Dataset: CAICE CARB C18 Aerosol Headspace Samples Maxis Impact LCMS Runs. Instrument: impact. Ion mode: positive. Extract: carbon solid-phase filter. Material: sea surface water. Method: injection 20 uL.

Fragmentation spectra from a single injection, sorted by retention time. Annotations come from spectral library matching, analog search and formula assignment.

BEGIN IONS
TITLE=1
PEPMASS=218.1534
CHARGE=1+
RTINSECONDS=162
98.977 5
132.068 11
159.104 5
171.104 20
172.114 18
184.114 19 C13H14N+ (CH6O lost)
185.117 13
186.128 24 C13H16N+ (CH4O lost)
187.138 8
198.128 9
200.144 100 C14H18N+ (H2O lost)
201.149 14
202.152 4
218.155 62 C14H20NO+ precursor
END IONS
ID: C14H20NO+; most likely C14H19NO as [M+H]+. No structure assigned.

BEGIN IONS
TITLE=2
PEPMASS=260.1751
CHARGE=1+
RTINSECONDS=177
131.056 14
132.069 33
145.076 14 C9H9N2+
159.092 6 C10H11N2+
215.155 36 C14H19N2+ (CH3NO lost)
216.154 8
225.150 5
243.150 100 C15H19N2O+ (NH3 lost)
260.176 16 C15H22N3O+ precursor
END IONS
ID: C15H22N3O+; most likely C15H21N3O as [M+H]+. No structure assigned.
Chance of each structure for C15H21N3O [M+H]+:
NC(=O)CCCCCCCc1nc2ccccc2[nH]1 (in silico): 0.18
none of these: 0.82

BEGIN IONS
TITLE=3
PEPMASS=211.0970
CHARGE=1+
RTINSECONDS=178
76.939 2
129.042 3
144.071 3
153.048 3
157.076 3 C10H9N2+ (C2H2N2 lost)
167.059 8 C11H7N2+ (CH4N2 lost)
170.069 8
183.079 5
184.087 18 C11H10N3+ (HCN lost)
185.088 4
194.073 11 C12H8N3+ (NH3 lost)
195.079 8
196.079 3
211.099 100 C12H11N4+ precursor
END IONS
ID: The ion is C12H11N4+. Likely class: Diazanaphthalenes.

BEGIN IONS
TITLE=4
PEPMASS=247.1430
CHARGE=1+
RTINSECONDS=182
131.061 25 C8H7N2+
132.069 65
133.074 14
145.076 28 C9H9N2+
146.082 5
158.086 11
171.092 6 C11H11N2+ (C3H8O2 lost)
172.100 14
187.125 9 C12H15N2+ (C2H4O2 lost)
201.139 79 C13H17N2+ (CH2O2 lost)
202.143 8
229.135 100 C14H17N2O+ (H2O lost)
230.136 17
247.145 35 C14H19N2O2+ precursor
END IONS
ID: The ion is C14H19N2O2+.

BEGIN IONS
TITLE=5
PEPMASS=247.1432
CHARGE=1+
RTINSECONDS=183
71.000 7
132.068 65
134.073 8
145.074 12
146.084 9
171.088 7
172.101 7
174.084 8
187.123 8 C12H15N2+ (C2H4O2 lost)
201.141 89 C13H17N2+ (CH2O2 lost)
202.144 8
216.022 8
229.134 100 C14H17N2O+ (H2O lost)
247.142 25 C14H19N2O2+ precursor
END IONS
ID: The ion is C14H19N2O2+.

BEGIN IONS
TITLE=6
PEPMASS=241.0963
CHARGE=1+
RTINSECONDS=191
169.078 20 C11H9N2+ (C3H4O2 lost)
170.083 10
197.069 10 C12H9N2O+ (C2H4O lost)
198.078 22
226.076 100
227.077 7
241.098 46 C14H13N2O2+ precursor
END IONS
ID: C14H13N2O2+; most likely C14H12N2O2 as [M+H]+. No structure assigned.
Chance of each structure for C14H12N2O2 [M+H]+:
2-(1H-benzimidazol-2-yl)-6-methoxyphenol, COc1cccc(-c2nc3ccccc3[nH]2)c1O: 0.22
4-(1H-benzimidazol-2-yl)-2-methoxyphenol, COc1cc(-c2nc3ccccc3[nH]2)ccc1O: 0.12
none of these: 0.66

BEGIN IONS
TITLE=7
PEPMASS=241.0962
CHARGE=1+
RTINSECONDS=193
97.091 5
98.977 14
119.090 6
136.077 5 C8H10NO+
141.088 5
159.016 5
169.076 28 C11H9N2+ (C3H4O2 lost)
170.081 7
197.079 8
198.079 25
199.075 7 C13H11O2+ (CH2N2 lost)
226.075 100
227.080 8
241.099 26 C14H13N2O2+ precursor
END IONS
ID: C14H13N2O2+; most likely C14H12N2O2 as [M+H]+. No structure assigned.
Chance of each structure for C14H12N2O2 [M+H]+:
2-(1H-benzimidazol-2-yl)-6-methoxyphenol, COc1cccc(-c2nc3ccccc3[nH]2)c1O: 0.22
4-(1H-benzimidazol-2-yl)-2-methoxyphenol, COc1cc(-c2nc3ccccc3[nH]2)ccc1O: 0.12
none of these: 0.66

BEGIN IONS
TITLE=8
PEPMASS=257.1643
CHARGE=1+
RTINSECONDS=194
92.045 11
98.973 13
131.060 83 C8H7N2+
132.068 98
133.072 22
145.076 17 C9H9N2+
146.085 13
171.092 13 C11H11N2+ (C5H10O lost)
185.110 17
187.123 15 C12H15N2+ (C4H6O lost)
188.131 10
199.125 22 C13H15N2+ (C3H6O lost)
215.154 26 C14H19N2+ (C2H2O lost)
257.167 100 C16H21N2O+ precursor
END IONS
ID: C16H21N2O+; most likely C16H20N2O as [M+H]+. No structure assigned. Likely class: Benzimidazoles.

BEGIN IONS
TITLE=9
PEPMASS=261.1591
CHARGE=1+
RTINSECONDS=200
131.062 8 C8H7N2+
132.068 48
133.077 7 C8H9N2+
145.078 17 C9H9N2+
159.090 4 C10H11N2+
173.108 5 C11H13N2+ (C4H8O2 lost)
215.155 64 C14H19N2+ (CH2O2 lost)
216.159 6
243.151 100 C15H19N2O+ (H2O lost)
244.154 20
261.161 27 C15H21N2O2+ precursor
END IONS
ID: C15H21N2O2+; most likely C15H20N2O2 as [M+H]+. No structure assigned.
Chance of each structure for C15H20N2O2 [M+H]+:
O=C(O)CCCCCCCc1nc2ccccc2[nH]1 (in silico): 0.21
none of these: 0.79

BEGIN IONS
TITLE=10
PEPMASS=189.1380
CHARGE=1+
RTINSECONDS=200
61.039 9
119.060 12 C7H7N2+ (C5H10 lost)
131.056 15
131.956 10
132.034 7
132.069 57
134.068 7
145.076 38 C9H9N2+ (C3H8 lost)
146.066 9
146.085 7
147.084 8
160.105 9
162.097 8
189.139 100 C12H17N2+ precursor
END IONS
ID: C12H17N2+; most likely C12H16N2 as [M+H]+. No structure assigned.
Chance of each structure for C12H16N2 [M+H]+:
2-pentyl-1H-benzimidazole, CCCCCc1nc2ccccc2[nH]1: 0.34
2-(3-methylbutyl)-1H-pyrrolo[2,3-b]pyridine, CC(C)CCc1cc2cccnc2[nH]1: 0.10
2-pentan-3-yl-1H-benzimidazole, CCC(CC)c1nc2ccccc2[nH]1: 0.04
none of these: 0.52

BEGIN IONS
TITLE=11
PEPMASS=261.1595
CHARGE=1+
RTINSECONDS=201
131.060 19 C8H7N2+
132.068 42
133.072 11
145.076 13 C9H9N2+
159.091 4 C10H11N2+
172.099 6
173.108 5 C11H13N2+ (C4H8O2 lost)
215.156 50 C14H19N2+ (CH2O2 lost)
216.159 8
243.151 100 C15H19N2O+ (H2O lost)
244.155 17
261.160 22 C15H21N2O2+ precursor
END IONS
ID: C15H21N2O2+; most likely C15H20N2O2 as [M+H]+. No structure assigned.
Chance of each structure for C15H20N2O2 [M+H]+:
O=C(O)CCCCCCCc1nc2ccccc2[nH]1 (in silico): 0.21
none of these: 0.79

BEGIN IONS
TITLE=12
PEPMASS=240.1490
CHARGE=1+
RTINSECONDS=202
91.053 9 C7H7+
93.057 13
106.064 56 C7H8N+
107.069 8
108.080 48 C7H10N+
116.048 44 C8H6N+
132.091 7
133.077 50 C8H9N2+
134.083 7
207.149 16
223.124 29 C15H15N2+ (NH3 lost)
226.073 10
227.080 8
240.150 100 C15H18N3+ precursor
END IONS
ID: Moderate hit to Ditolylguanidine, c1(NC(N)=Nc2ccccc2C)ccccc1C; C15H17N3 as [M+H]+. The formula is firmer than the structure. Class: Benzenoids / Benzene and substituted derivatives.

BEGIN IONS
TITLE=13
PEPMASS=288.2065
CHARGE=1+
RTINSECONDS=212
132.067 27
145.075 10 C9H9N2+
159.087 9
205.905 5
241.175 5
243.185 29 C16H23N2+ (CH3NO lost)
257.771 5
269.162 9
270.170 5
271.182 100 C17H23N2O+ (NH3 lost)
271.220 6
272.184 14
273.182 6
288.207 36 C17H26N3O+ precursor
END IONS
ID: C17H26N3O+; most likely C17H25N3O as [M+H]+. No structure assigned.
Chance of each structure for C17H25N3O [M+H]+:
NC(=O)CCCCCCCCCc1nc2ccccc2[nH]1 (in silico): 0.14
none of these: 0.86

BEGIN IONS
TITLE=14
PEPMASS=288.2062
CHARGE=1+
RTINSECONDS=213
132.068 23
133.074 5 C8H9N2+
145.077 10 C9H9N2+
146.083 5
147.084 4
187.127 5
243.187 32 C16H23N2+ (CH3NO lost)
244.189 8
270.194 5 C17H24N3+ (H2O lost)
271.181 100 C17H23N2O+ (NH3 lost)
272.185 21
288.208 26 C17H26N3O+ precursor
END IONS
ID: C17H26N3O+; most likely C17H25N3O as [M+H]+. No structure assigned.
Chance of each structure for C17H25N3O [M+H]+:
NC(=O)CCCCCCCCCc1nc2ccccc2[nH]1 (in silico): 0.14
none of these: 0.86

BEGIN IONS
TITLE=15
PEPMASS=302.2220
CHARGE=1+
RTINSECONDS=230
132.069 13
145.076 8 C9H9N2+
159.094 4
257.203 23 C17H25N2+ (CH3NO lost)
258.206 5
285.198 100 C18H25N2O+ (NH3 lost)
286.199 18
302.224 32 C18H28N3O+ precursor
END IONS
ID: C18H28N3O+; most likely C18H27N3O as [M+H]+. No structure assigned.
Chance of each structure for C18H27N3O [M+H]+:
NC(=O)CCCCCCCCCCc1nc2ccccc2[nH]1 (in silico): 0.21
none of these: 0.79

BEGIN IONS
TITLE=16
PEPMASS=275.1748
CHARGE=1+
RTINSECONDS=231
131.062 10 C8H7N2+
132.068 47
133.075 7 C8H9N2+
145.076 16 C9H9N2+
146.082 7
201.140 5 C13H17N2+ (C3H6O2 lost)
215.155 45 C14H19N2+ (C2H4O2 lost)
216.159 6
243.151 100 C15H19N2O+ (CH4O lost)
244.155 19
275.177 36 C16H23N2O2+ precursor
END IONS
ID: C16H23N2O2+; most likely C16H22N2O2 as [M+H]+. No structure assigned.
Chance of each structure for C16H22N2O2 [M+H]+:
COC(=O)CCCCCCCc1nc2ccccc2[nH]1 (in silico): 0.22
none of these: 0.78

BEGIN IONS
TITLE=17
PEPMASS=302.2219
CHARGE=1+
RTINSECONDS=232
131.058 4
132.068 14
145.077 7 C9H9N2+
201.140 5 C13H17N2+
257.203 26 C17H25N2+ (CH3NO lost)
283.178 5
285.199 100 C18H25N2O+ (NH3 lost)
286.202 22
287.207 4
302.223 29 C18H28N3O+ precursor
END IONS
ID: C18H28N3O+; most likely C18H27N3O as [M+H]+. No structure assigned.
Chance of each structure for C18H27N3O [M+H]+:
NC(=O)CCCCCCCCCCc1nc2ccccc2[nH]1 (in silico): 0.21
none of these: 0.79

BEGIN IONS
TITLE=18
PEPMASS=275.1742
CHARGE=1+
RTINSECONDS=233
131.063 9
132.068 66
133.073 10
145.076 25 C9H9N2+
146.086 4
158.087 4
172.101 5
188.129 4
215.156 58 C14H19N2+ (C2H4O2 lost)
216.159 14
243.150 100 C15H19N2O+ (CH4O lost)
244.154 21
275.177 44 C16H23N2O2+ precursor
END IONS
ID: C16H23N2O2+; most likely C16H22N2O2 as [M+H]+. No structure assigned.
Chance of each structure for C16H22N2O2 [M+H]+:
COC(=O)CCCCCCCc1nc2ccccc2[nH]1 (in silico): 0.22
none of these: 0.78

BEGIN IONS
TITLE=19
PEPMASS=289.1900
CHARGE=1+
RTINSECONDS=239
131.062 11
132.068 33
133.073 14
145.077 19 C9H9N2+
146.085 6
154.814 5
158.087 8
159.093 7 C10H11N2+
169.096 4 C8H13N2O2+
243.186 38 C16H23N2+ (CH2O2 lost)
244.190 9
271.182 100 C17H23N2O+ (H2O lost)
272.185 12
289.192 44 C17H25N2O2+ precursor
END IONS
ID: C17H25N2O2+; most likely C17H24N2O2 as [M+H]+. No structure assigned.
Chance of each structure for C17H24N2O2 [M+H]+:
O=C(O)CCCCCCCCCc1nc2ccccc2[nH]1 (in silico): 0.19
none of these: 0.81

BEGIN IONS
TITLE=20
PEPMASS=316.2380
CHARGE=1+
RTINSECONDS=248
132.069 11
145.076 8 C9H9N2+
271.219 25 C18H27N2+ (CH3NO lost)
272.221 5
299.214 100 C19H27N2O+ (NH3 lost)
300.216 21
316.240 38 C19H30N3O+ precursor
END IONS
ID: C19H30N3O+; most likely C19H29N3O as [M+H]+. No structure assigned.
Chance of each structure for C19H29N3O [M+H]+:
NC(=O)CCCCCCCCCCCc1nc2ccccc2[nH]1 (in silico): 0.21
none of these: 0.79

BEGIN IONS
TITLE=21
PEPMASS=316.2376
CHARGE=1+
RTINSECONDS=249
132.069 12
145.078 6 C9H9N2+
271.220 19 C18H27N2+ (CH3NO lost)
272.220 7
297.199 4
299.213 100 C19H27N2O+ (NH3 lost)
300.216 16
316.240 40 C19H30N3O+ precursor
END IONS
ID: C19H30N3O+; most likely C19H29N3O as [M+H]+. No structure assigned.
Chance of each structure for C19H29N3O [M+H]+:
NC(=O)CCCCCCCCCCCc1nc2ccccc2[nH]1 (in silico): 0.21
none of these: 0.79

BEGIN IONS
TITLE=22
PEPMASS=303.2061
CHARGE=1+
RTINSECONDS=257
123.081 5 C8H11O+
131.059 9 C8H7N2+
132.070 16
145.078 14 C9H9N2+
173.106 12 C11H13N2+
187.119 6
211.244 6
257.199 41 C17H25N2+ (CH2O2 lost)
257.260 5
258.207 8
285.199 100 C18H25N2O+ (H2O lost)
286.199 29
288.203 7
303.209 62 C18H27N2O2+ precursor
END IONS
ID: C18H27N2O2+; most likely C18H26N2O2 as [M+H]+. No structure assigned.
Chance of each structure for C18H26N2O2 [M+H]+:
O=C(O)CCCCCCCCCCc1nc2ccccc2[nH]1 (in silico): 0.22
none of these: 0.78

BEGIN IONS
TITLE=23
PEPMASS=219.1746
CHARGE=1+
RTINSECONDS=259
105.069 18 C8H9+
119.085 29 C9H11+
121.101 17 C9H13+ (C6H10O lost)
133.102 23 C10H13+ (C5H10O lost)
145.102 26 C11H13+ (C4H10O lost)
161.096 12 C11H13O+ (C4H10 lost)
161.133 19 C12H17+ (C3H6O lost)
173.098 10
175.148 13 C13H19+ (C2H4O lost)
187.114 26
188.121 9
203.144 100 C14H19O+ (CH4 lost)
204.149 19
219.176 95 C15H23O+ precursor
END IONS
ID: The ion is C15H23O+.

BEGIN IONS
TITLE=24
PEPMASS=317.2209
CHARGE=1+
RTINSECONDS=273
105.036 7
121.070 8
132.066 11
147.094 6
172.101 7
173.106 6 C11H13N2+
193.180 7
229.209 6
243.124 9
257.187 6 C18H25O+ (CH4N2O lost)
271.216 31 C18H27N2+ (CH2O2 lost)
299.213 100 C19H27N2O+ (H2O lost)
300.214 35
317.223 62 C19H29N2O2+ precursor
END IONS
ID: C19H29N2O2+; most likely C19H28N2O2 as [M+H]+. No structure assigned.
Chance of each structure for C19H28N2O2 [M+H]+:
O=C(O)CCCCCCCCCCCc1nc2ccccc2[nH]1 (in silico): 0.22
none of these: 0.78

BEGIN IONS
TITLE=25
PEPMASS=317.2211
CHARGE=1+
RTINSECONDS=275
92.052 5
131.064 8
132.066 9
145.079 7
146.083 9
171.090 5 C11H11N2+
269.199 6 C18H25N2+ (CH4O2 lost)
271.218 29 C18H27N2+ (CH2O2 lost)
272.223 6
297.235 5
299.211 100 C19H27N2O+ (H2O lost)
300.215 20
301.218 11
317.223 50 C19H29N2O2+ precursor
END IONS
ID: C19H29N2O2+; most likely C19H28N2O2 as [M+H]+. No structure assigned.
Chance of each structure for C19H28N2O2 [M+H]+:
O=C(O)CCCCCCCCCCCc1nc2ccccc2[nH]1 (in silico): 0.22
none of these: 0.78

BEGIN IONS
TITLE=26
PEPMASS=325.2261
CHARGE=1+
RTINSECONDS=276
121.100 6 C9H13+
131.060 27 C8H7N2+
132.068 48
132.092 8
133.071 7
145.076 15 C9H9N2+
171.091 8 C11H11N2+
172.100 6
183.096 6
185.109 9 C12H13N2+
187.124 15 C12H15N2+
199.124 59 C13H15N2+
200.129 8
325.228 100 C21H29N2O+ precursor
END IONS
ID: The ion is C21H29N2O+.

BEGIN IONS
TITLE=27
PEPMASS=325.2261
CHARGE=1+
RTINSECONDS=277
131.061 30 C8H7N2+
132.069 83
133.074 16
145.076 10 C9H9N2+
146.083 7
171.091 11 C11H11N2+
173.107 9 C11H13N2+
184.099 9
185.108 13 C12H13N2+
187.126 17
199.124 41 C13H15N2+
200.128 10
255.182 9
325.229 100 C21H29N2O+ precursor
END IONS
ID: The ion is C21H29N2O+.

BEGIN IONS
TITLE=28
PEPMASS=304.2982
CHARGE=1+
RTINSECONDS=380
91.052 15
104.988 9
113.057 12
134.943 12
140.119 7
160.096 10
170.150 7
212.240 100 C14H30N+ (C7H8 lost)
213.244 15
214.238 7
214.951 9
243.192 7
259.309 10
304.300 61 C21H38N+ precursor
END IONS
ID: The ion is C21H38N+. Likely class: Benzene and substituted derivatives.

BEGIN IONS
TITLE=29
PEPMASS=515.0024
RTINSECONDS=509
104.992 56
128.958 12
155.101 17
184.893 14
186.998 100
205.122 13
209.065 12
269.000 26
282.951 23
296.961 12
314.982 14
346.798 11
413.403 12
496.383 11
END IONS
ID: Unknown.

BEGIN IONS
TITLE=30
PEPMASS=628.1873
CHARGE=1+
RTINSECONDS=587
147.065 12 C6H11O4+
223.065 60
224.066 19
225.044 23
267.002 38
281.053 43
282.053 12
285.012 22
299.063 47
355.072 100 C8H19O15+
356.072 49
357.070 27
359.027 15
371.103 20
END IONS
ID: Precursor ion composition C27H34NO16+; no structure assigned.

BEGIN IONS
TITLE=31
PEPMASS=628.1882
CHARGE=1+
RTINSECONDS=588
223.065 52
224.066 18
225.044 34
267.001 25
281.052 38 C9H13O10+
282.057 15
285.010 37 C7H9O12+
299.064 35
341.019 16 C6H13O16+
355.072 100 C8H19O15+
356.072 44
357.069 23 C11H17O13+
359.027 15
371.104 32
END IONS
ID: Level 4: C27H34NO16+.
